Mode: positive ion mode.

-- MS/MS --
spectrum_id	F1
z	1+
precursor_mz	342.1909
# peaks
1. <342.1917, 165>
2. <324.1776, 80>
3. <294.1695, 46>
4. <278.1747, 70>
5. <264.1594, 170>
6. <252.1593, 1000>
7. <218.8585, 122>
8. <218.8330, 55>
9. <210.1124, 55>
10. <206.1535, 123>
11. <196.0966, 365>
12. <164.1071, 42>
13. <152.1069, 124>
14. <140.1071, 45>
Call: Ion C17H28NO6+, likely [M+H]+ of C17H27NO6; structure open. Confidence 0.88. Observed at 3.8 min.
Assigned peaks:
140.1071 C8H14NO+
152.1069 C9H14NO+
164.1071 C10H14NO+
196.0966 C10H14NO3+
206.1535 C13H20NO+
210.1124 C11H16NO3+
252.1593 C14H22NO3+ (loss of C3H6O3)
264.1594 C15H22NO3+ (loss of C2H6O3)
278.1747 C16H24NO3+ (loss of CH2O2 + H2O)
342.1917 precursor

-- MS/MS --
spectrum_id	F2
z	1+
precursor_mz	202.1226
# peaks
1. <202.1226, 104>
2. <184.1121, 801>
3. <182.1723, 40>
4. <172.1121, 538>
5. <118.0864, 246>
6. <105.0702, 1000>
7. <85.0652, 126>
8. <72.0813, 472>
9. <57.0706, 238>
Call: The ion is C13H16NO+. Confidence 0.96. Observed at 3.9 min.
Structure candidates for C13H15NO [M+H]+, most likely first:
[1-(2-phenylethyl)pyrrol-3-yl]methanol, OCc1ccn(CCc2ccccc2)c1: 12%
[1-(2-phenylethyl)pyrrol-2-yl]methanol, OCc1cccn1CCc1ccccc1 (in silico): 3%
something else: 85%
Assigned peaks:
57.0706 C4H9+
72.0813 C4H10N+
85.0652 C5H9O+
105.0702 C8H9+ (loss of C5H7NO)
172.1121 C12H14N+ (loss of CH2O)
184.1121 C13H14N+ (loss of H2O)
202.1226 precursor

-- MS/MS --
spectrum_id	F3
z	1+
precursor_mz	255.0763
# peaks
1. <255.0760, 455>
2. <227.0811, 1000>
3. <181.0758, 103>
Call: Ion C14H11N2O3+, likely [M+H]+ of C14H10N2O3; structure open. Confidence 1.00. Observed at 4.0 min.
Structure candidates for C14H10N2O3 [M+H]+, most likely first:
9H-Pyrido(3,4-b)indole-3-carboxylic acid, 1-acetyl-, CC(=O)c1nc(C(=O)O)cc2c1[nH]c1ccccc12: 15%
O=C(O)c1cc2c([nH]c3ccccc32)c(C=CO)n1 (in silico): 5%
5-methyl-4-oxo-1H-1,10-phenanthroline-2-carboxylic acid, Cc1cc2cccnc2c2[nH]c(C(=O)O)cc(=O)c12: 3%
something else: 77%
Assigned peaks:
181.0758 C12H9N2+ (loss of C2H2O3)
227.0811 C13H11N2O2+ (loss of CO)
255.0760 precursor

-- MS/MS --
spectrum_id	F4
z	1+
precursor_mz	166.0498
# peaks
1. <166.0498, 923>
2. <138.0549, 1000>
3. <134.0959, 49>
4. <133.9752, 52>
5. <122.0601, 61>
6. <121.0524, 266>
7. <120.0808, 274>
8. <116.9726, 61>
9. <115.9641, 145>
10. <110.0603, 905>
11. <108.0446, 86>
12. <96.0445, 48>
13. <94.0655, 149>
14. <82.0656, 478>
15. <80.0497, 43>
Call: The ion is C8H8NO3+. Confidence 1.00. Observed at 4.0 min.
Assigned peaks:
80.0497 C5H6N+ (loss of C3H2O3)
82.0656 C5H8N+ (loss of C3O3)
94.0655 C6H8N+ (loss of C2O3)
96.0445 C5H6NO+ (loss of C3H2O2)
108.0446 C6H6NO+ (loss of C2H2O2)
110.0603 C6H8NO+ (loss of C2O2)
121.0524 C7H7NO+•
122.0601 C7H8NO+ (loss of CO2)
138.0549 C7H8NO2+ (loss of CO)
166.0498 precursor

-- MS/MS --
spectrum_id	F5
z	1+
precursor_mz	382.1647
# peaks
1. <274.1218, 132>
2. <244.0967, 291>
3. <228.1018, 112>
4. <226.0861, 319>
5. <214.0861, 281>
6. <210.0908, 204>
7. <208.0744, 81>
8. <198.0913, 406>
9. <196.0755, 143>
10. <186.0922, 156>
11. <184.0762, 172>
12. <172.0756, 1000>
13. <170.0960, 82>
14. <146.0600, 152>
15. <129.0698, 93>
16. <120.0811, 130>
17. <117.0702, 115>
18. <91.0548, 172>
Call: The ion is C22H24NO5+. Confidence 0.95. Observed at 4.0 min.
Assigned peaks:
91.0548 C7H7+
117.0702 C9H9+
120.0811 C8H10N+
129.0698 C10H9+
146.0600 C9H8NO+
170.0960 C12H12N+
172.0756 C11H10NO+
184.0762 C12H10NO+
186.0922 C12H12NO+
196.0755 C13H10NO+
198.0913 C13H12NO+
210.0908 C14H12NO+
214.0861 C13H12NO2+
226.0861 C14H12NO2+
228.1018 C14H14NO2+
244.0967 C14H14NO3+

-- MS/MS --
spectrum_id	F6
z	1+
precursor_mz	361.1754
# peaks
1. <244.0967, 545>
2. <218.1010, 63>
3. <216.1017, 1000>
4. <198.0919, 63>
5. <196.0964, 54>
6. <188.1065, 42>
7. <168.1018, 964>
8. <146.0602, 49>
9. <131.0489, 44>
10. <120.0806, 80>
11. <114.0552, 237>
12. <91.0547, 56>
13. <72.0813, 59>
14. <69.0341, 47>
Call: Formula C19H24N2O5 ([M+H]+), rings plus double bonds: 9. No structure assigned. Observed at 4.0 min.
Assigned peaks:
69.0341 C4H5O+
72.0813 C4H10N+
91.0547 C7H7+
114.0552 C5H8NO2+
120.0806 C8H10N+
131.0489 C9H7O+
146.0602 C9H8NO+
168.1018 C9H14NO2+
188.1065 C12H14NO+
196.0964 C10H14NO3+
198.0919 C13H12NO+
216.1017 C13H14NO2+
244.0967 C14H14NO3+

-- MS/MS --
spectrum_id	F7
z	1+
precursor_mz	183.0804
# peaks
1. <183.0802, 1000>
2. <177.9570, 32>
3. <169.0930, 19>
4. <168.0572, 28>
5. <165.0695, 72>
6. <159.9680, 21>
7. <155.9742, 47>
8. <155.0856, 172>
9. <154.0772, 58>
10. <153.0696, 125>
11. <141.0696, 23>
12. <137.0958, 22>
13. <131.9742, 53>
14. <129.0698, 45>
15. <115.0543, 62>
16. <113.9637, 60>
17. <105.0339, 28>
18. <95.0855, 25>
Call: The ion is C13H11O+. Confidence 1.00. Observed at 4.0 min.
Assigned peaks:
105.0339 C7H5O+ (loss of C6H6)
115.0543 C9H7+ (loss of C4H4O)
129.0698 C10H9+ (loss of C3H2O)
141.0696 C11H9+ (loss of C2H2O)
153.0696 C12H9+ (loss of CH2O)
154.0772 C12H10+•
155.0856 C12H11+ (loss of CO)
165.0695 C13H9+ (loss of H2O)
168.0572 C12H8O+•
183.0802 precursor

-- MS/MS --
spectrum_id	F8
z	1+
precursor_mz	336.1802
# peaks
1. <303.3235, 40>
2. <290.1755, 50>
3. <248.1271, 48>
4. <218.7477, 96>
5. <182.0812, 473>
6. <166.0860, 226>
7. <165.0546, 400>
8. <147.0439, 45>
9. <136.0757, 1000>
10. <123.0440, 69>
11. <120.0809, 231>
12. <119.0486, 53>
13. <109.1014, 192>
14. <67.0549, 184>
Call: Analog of Tyr-C9:0 (CCCCCCCCC(=O)NC(Cc1ccc(O)cc1)C(=O)O); mass difference +13.9793, +O -H2. So [M+H]+ of C18H25NO5. The scaffold is a hypothesis. Observed at 4.0 min.
Assigned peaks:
67.0549 C5H7+
119.0486 C8H7O+
120.0809 C8H10N+
123.0440 C7H7O2+
136.0757 C8H10NO+
147.0439 C9H7O2+
165.0546 C9H9O3+
182.0812 C9H12NO3+
290.1755 C17H24NO3+ (loss of CH2O2)

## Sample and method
Listed for the study as a whole: Botrytis cinerea, Bacillus subtilis
MS platform: Q Exactive HF
Study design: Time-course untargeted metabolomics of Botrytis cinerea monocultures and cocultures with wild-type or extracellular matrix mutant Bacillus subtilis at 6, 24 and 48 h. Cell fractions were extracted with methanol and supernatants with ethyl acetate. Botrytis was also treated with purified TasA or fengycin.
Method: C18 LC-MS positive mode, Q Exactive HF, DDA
Project: Botrytis-Bacillus - Interaction
